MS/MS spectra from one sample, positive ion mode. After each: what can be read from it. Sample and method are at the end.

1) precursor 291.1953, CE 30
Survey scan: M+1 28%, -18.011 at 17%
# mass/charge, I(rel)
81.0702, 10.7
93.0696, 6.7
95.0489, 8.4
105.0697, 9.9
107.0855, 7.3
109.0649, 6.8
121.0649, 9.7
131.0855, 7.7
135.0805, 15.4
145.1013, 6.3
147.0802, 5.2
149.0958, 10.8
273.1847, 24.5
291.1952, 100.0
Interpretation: Composition C18H27O3+; not identified further. tR 10.7 min.
Fragment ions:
  291.1952 C18H27O3+ precursor
  273.1847 C18H25O2+ loss of H2O
  149.0958 C10H13O+
  147.0802 C10H11O+
  145.1013 C11H13+
  135.0805 C9H11O+
  131.0855 C10H11+
  121.0649 C8H9O+
  109.0649 C7H9O+
  107.0855 C8H11+
  105.0697 C8H9+
  95.0489 C6H7O+
  93.0696 C7H9+
  81.0702 C6H9+

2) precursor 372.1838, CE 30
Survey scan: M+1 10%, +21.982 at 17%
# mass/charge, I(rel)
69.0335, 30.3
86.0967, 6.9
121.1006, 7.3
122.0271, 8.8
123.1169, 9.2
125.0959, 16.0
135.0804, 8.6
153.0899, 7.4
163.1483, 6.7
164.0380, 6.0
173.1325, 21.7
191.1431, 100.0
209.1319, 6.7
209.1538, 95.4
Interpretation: Composition C18H30NO5S+; not identified further. Class: Carboxylic acids and derivatives. tR 10.8 min.
Fragment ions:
  209.1538 C13H21O2+
  209.1319 C16H17+
  191.1431 C13H19O+
  173.1325 C13H17+
  164.0380 C5H10NO3S+
  163.1483 C12H19+
  135.0804 C9H11O+
  125.0959 C8H13O+
  123.1169 C9H15+
  122.0271 C3H8NO2S+
  121.1006 C9H13+
  86.0967 C5H12N+
  69.0335 C4H5O+

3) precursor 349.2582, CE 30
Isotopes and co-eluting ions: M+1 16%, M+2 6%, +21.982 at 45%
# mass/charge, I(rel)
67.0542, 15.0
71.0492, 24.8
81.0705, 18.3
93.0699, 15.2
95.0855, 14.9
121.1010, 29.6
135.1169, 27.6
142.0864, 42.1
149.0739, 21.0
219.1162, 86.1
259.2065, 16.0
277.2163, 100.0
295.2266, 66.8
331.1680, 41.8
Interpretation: Ion C18H37O6+, likely [M+H]+ of C18H36O6; structure open. Class: Fatty Acyls. tR 10.8 min.
Chance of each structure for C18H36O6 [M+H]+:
  9,10,12,13-Tetrahydroxyoctadecanoic acid, CCCCCC(O)C(O)CC(O)C(O)CCCCCCCC(=O)O: 0.09
  O=C(O)CCCCCCCC(O)CCC(O)C(O)CCCCCO (in silico): 0.05
  something else: 0.86
Fragment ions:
  295.2266 C18H31O3+ loss of 3 H2O
  277.2163 C18H29O2+ loss of H8O4
  259.2065 C18H27O+ loss of H10O5
  135.1169 C10H15+
  121.1010 C9H13+
  95.0855 C7H11+
  93.0699 C7H9+
  81.0705 C6H9+
  71.0492 C4H7O+
  67.0542 C5H7+

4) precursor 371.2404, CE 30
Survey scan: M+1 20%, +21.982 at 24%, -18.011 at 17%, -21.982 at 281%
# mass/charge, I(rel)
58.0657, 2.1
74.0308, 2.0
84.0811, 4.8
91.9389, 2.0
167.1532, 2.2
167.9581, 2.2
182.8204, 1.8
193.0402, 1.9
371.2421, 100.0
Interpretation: No annotation. tR 10.8 min.

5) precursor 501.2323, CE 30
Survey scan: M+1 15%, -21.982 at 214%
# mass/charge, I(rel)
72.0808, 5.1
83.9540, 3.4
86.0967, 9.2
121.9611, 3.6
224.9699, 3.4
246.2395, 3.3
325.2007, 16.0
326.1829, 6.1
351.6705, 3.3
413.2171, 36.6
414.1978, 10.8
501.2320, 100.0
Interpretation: Composition C23H34N4NaO7+; not identified further. This ion alone may not settle the call. tR 10.8 min.
Fragment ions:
  501.2320 C23H34N4NaO7+ precursor
  413.2171 C20H30N4NaO4+ loss of C3H4O3
  326.1829 C16H26N2O5+•
  86.0967 C5H12N+
  72.0808 C4H10N+

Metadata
MS platform: Thermo Q Exactive Orbitrap
Preparation in this study: Intestinal contents lysed in acetonitrile/methanol/ammonium bicarbonate, proteins precipitated with methanol, dried and reconstituted; RPLC positive mode on Hypersil Gold C18, Q Exactive HF Orbitrap, 30 min gradient.
Run type: pooled QC
Run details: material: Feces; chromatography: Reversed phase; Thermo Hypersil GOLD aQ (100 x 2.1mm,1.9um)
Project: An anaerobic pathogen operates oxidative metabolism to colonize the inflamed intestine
